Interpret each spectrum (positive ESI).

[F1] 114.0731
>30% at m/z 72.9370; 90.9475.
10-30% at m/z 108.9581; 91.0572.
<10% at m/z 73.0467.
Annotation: Not annotated. Retention 393 s.

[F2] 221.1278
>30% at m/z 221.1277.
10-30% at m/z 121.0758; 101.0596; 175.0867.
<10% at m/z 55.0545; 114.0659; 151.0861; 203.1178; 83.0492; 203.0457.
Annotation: The ion is C12H17N2O2+. Retention 393 s.
Fragment ions: 221.1277 C12H17N2O2+ (precursor); 203.1178 C12H15N2O+; 175.0867 C10H11N2O+; 151.0861 C8H11N2O+; 121.0758 C7H9N2+; 101.0596 C5H9O2+; 83.0492 C5H7O+; 55.0545 C4H7+

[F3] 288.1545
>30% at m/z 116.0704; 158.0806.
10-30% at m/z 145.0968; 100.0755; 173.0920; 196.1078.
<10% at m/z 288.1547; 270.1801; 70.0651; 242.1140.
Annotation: C12H22N3O5+; most likely C12H21N3O5 as [M+H]+. No structure assigned. Retention 394 s.
Fragment ions: 288.1547 C12H22N3O5+ (precursor); 242.1140 C10H16N3O4+; 196.1078 C9H14N3O2+; 173.0920 C7H13N2O3+; 158.0806 C7H12NO3+; 145.0968 C6H13N2O2+; 116.0704 C5H10NO2+; 100.0755 C5H10NO+; 70.0651 C4H8N+
Possible structures for C12H21N3O5 [M+H]+ (probability): Ala-Thr-Pro, CC(N)C(=O)NC(C(=O)N1CCCC1C(=O)O)C(C)O: 0.16; Thr-Ala-Pro, CC(NC(=O)C(N)C(C)O)C(=O)N1CCCC1C(=O)O: 0.05; not listed: 0.79

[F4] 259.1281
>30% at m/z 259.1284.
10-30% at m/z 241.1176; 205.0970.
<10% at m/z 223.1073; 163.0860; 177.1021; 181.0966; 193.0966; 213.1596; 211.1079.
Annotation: C11H19N2O5+; most likely C11H18N2O5 as [M+H]+. No structure assigned. Retention 397 s.
Fragment ions: 259.1284 C11H19N2O5+ (precursor); 241.1176 C11H17N2O4+; 223.1073 C11H15N2O3+; 211.1079 C10H15N2O3+; 205.0970 C11H13N2O2+; 193.0966 C10H13N2O2+; 181.0966 C9H13N2O2+; 177.1021 C10H13N2O+; 163.0860 C9H11N2O+
Possible structures for C11H18N2O5 [M+H]+ (probability): 4-[5-(2,3-dihydroxypropyl)pyrazin-2-yl]butane-1,2,3-triol, OCC(O)Cc1cnc(CC(O)C(O)CO)cn1: 0.19; 4-[6-(2,3-dihydroxypropyl)pyrazin-2-yl]butane-1,2,3-triol, OCC(O)Cc1cncc(CC(O)C(O)CO)n1: 0.19; not listed: 0.62

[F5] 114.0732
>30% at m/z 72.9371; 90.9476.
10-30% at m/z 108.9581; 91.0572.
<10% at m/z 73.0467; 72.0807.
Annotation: Unknown. Retention 400 s.

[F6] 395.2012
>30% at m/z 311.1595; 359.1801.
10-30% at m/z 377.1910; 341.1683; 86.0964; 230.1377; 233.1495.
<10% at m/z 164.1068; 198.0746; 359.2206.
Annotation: C16H31N2O9+ fits the precursor and fragments; [M+H]+ of C16H30N2O9. Structure not assigned. Retention 402 s.
Fragment ions: 377.1910 C16H29N2O8+; 359.1801 C16H27N2O7+; 311.1595 C15H23N2O5+; 233.1495 C10H21N2O4+; 230.1377 C11H20NO4+; 164.1068 C10H14NO+; 86.0964 C5H12N+

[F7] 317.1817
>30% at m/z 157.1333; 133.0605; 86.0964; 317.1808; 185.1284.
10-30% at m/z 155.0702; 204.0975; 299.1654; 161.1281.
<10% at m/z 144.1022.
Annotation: C13H25N4O5+; most likely C13H24N4O5 as [M+H]+. No structure assigned. Likely class: Polypeptides. Retention 403 s.
Fragment ions: 317.1808 C13H25N4O5+ (precursor); 204.0975 C7H14N3O4+; 185.1284 C9H17N2O2+; 161.1281 C7H17N2O2+; 157.1333 C8H17N2O+; 155.0702 C8H11O3+; 144.1022 C7H14NO2+; 133.0605 C4H9N2O3+; 86.0964 C5H12N+

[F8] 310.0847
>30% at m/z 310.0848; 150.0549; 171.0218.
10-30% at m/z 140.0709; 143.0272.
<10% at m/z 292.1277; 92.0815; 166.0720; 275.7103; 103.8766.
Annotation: C13H16N3O4S+; most likely C13H15N3O4S as [M+H]+. No structure assigned. Retention 403 s.
Fragment ions: 310.0848 C13H16N3O4S+ (precursor); 171.0218 C6H7N2O2S+; 150.0549 C8H8NO2+; 143.0272 C5H7N2OS+; 140.0709 C7H10NO2+

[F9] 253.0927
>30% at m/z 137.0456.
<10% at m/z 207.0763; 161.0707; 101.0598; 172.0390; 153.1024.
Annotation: C10H13N4O4+; most likely C10H12N4O4 as [M+H]+. No structure assigned. Retention 407 s.
Fragment ions: 161.0707 C9H9N2O+; 137.0456 C5H5N4O+; 101.0598 C5H9O2+
Possible structures for C10H12N4O4 [M+H]+ (probability): Deoxyinosine, O=c1[nH]cnc2c1ncn2C1CC(O)C(CO)O1: 0.17; not listed: 0.83

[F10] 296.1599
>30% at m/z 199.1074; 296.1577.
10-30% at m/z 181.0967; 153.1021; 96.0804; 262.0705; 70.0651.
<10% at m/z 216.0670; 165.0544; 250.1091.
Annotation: No annotation. Retention 412 s.

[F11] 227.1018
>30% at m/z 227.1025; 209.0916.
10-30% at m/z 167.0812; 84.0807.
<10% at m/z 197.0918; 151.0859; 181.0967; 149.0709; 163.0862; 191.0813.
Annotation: C10H15N2O4+; most likely C10H14N2O4 as [M+H]+. No structure assigned. Retention 414 s.
Fragment ions: 227.1025 C10H15N2O4+ (precursor); 209.0916 C10H13N2O3+; 197.0918 C9H13N2O3+; 191.0813 C10H11N2O2+; 181.0967 C9H13N2O2+; 167.0812 C8H11N2O2+; 163.0862 C9H11N2O+; 151.0859 C8H11N2O+; 149.0709 C8H9N2O+; 84.0807 C5H10N+
Possible structures for C10H14N2O4 [M+H]+ (probability): 2,5-bis(2-hydroxyethylamino)cyclohexa-2,5-diene-1,4-dione, O=C1C=C(NCCO)C(=O)C=C1NCCO: 0.21; O=C(O)CCC1=NCC(CCC(=O)O)=NC1: 0.03; not listed: 0.76

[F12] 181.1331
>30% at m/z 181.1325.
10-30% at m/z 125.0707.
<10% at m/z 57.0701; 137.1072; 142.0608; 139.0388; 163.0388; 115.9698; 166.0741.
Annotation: C10H17N2O+; most likely C10H16N2O as [M+H]+. No structure assigned. Retention 415 s.
Fragment ions: 181.1325 C10H17N2O+ (precursor); 137.1072 C8H13N2+; 125.0707 C6H9N2O+; 57.0701 C4H9+
Possible structures for C10H16N2O [M+H]+ (probability): 1-tert-butyl-3,5-dimethylpyrazole-4-carbaldehyde, Cc1nn(C(C)(C)C)c(C)c1C=O: 0.14; not listed: 0.86

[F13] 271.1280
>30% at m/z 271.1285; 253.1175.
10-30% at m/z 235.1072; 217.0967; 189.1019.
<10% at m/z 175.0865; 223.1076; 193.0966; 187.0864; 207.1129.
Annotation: C12H19N2O5+; most likely C12H18N2O5 as [M+H]+. No structure assigned. Likely class: Diazines. Retention 415 s.
Fragment ions: 271.1285 C12H19N2O5+ (precursor); 253.1175 C12H17N2O4+; 235.1072 C12H15N2O3+; 223.1076 C11H15N2O3+; 217.0967 C12H13N2O2+; 207.1129 C11H15N2O2+; 193.0966 C10H13N2O2+; 189.1019 C11H13N2O+; 187.0864 C11H11N2O+; 175.0865 C10H11N2O+
Possible structures for C12H18N2O5 [M+H]+ (probability): OCC(O)C=Cc1cnc(CC(O)C(O)CO)cn1: 0.27; not listed: 0.73

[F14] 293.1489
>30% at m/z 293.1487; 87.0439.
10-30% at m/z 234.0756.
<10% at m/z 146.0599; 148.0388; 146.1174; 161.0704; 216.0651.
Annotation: C15H21N2O4+; most likely C15H21N2O4 as [M]+. No structure assigned. Retention 418 s.
Fragment ions: 293.1487 C15H21N2O4+ (precursor); 234.0756 C12H12NO4+; 216.0651 C12H10NO3+; 161.0704 C9H9N2O+; 148.0388 C8H6NO2+; 146.1174 C7H16NO2+; 146.0599 C9H8NO+; 87.0439 C4H7O2+
Possible structures for C15H21N2O4 [M]+ (probability): C[N+](C)(C)CCOC(=O)CC1(O)C(=O)Nc2ccccc21 (in silico): 0.23; not listed: 0.77

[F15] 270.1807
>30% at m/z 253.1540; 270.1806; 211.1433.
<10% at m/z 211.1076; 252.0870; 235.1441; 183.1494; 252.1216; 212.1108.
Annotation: Best ion formula, uncertain: C13H24N3O3+. Retention 419 s.
Fragment ions: 270.1806 C13H24N3O3+ (precursor); 253.1540 C13H21N2O3+; 235.1441 C13H19N2O2+; 211.1433 C11H19N2O2+; 211.1076 C10H15N2O3+; 183.1494 C10H19N2O+

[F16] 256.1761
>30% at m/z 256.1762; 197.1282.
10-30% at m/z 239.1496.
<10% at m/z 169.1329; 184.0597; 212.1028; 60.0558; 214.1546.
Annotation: C11H22N5O2+; most likely C11H21N5O2 as [M+H]+. No structure assigned. Likely class: Carboxylic acids and derivatives. Retention 421 s.
Fragment ions: 256.1762 C11H22N5O2+ (precursor); 239.1496 C11H19N4O2+; 197.1282 C10H17N2O2+; 169.1329 C9H17N2O+
Possible structures for C11H21N5O2 [M+H]+ (probability): CC(C)C1NC(=O)C(CCCNC(=N)N)NC1=O (in silico): 0.18; not listed: 0.82

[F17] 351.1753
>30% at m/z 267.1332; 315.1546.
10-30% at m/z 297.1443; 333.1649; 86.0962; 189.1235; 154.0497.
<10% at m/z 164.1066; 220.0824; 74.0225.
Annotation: C14H27N2O8+; most likely C14H26N2O8 as [M+H]+. No structure assigned. Likely class: Carboxylic acids and derivatives. Retention 421 s.
Fragment ions: 333.1649 C14H25N2O7+; 315.1546 C14H23N2O6+; 297.1443 C14H21N2O5+; 267.1332 C13H19N2O4+; 189.1235 C8H17N2O3+; 164.1066 C10H14NO+; 154.0497 C7H8NO3+; 86.0962 C5H12N+
Possible structures for C14H26N2O8 [M+H]+ (probability): CC(C)CC(NC(=O)CNCC(=O)C(O)C(O)C(O)CO)C(=O)O (in silico): 0.09; CC(C)CC(NC(=O)CNC(C=O)C(O)C(O)C(O)CO)C(=O)O (in silico): 0.08; not listed: 0.83

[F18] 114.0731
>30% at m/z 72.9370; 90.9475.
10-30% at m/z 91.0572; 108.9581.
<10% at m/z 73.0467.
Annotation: Unknown. Retention 422 s.

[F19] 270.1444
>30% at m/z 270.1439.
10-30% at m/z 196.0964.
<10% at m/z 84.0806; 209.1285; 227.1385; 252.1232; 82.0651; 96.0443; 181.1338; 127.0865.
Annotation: The ion is C12H20N3O4+. Retention 422 s.
Fragment ions: 270.1439 C12H20N3O4+ (precursor); 227.1385 C11H19N2O3+; 209.1285 C11H17N2O2+; 196.0964 C10H14NO3+; 181.1338 C10H17N2O+; 127.0865 C6H11N2O+; 96.0443 C5H6NO+; 84.0806 C5H10N+; 82.0651 C5H8N+

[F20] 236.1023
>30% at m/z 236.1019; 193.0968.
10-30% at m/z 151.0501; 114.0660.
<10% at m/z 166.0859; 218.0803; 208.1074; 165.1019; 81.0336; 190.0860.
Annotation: Best ion formula, uncertain: C11H14N3O3+. Retention 423 s.
Fragment ions: 236.1019 C11H14N3O3+ (precursor); 208.1074 C10H14N3O2+; 193.0968 C10H13N2O2+; 166.0859 C9H12NO2+; 165.1019 C9H13N2O+; 151.0501 C7H7N2O2+; 114.0660 C4H8N3O+; 81.0336 C5H5O+

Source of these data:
Species: Homo sapiens
Sample: material: stool; method: LC-MS/MS positive, data-dependent MS2 setting IE2; extract: lyophilized; treatment: omnivore diet
Data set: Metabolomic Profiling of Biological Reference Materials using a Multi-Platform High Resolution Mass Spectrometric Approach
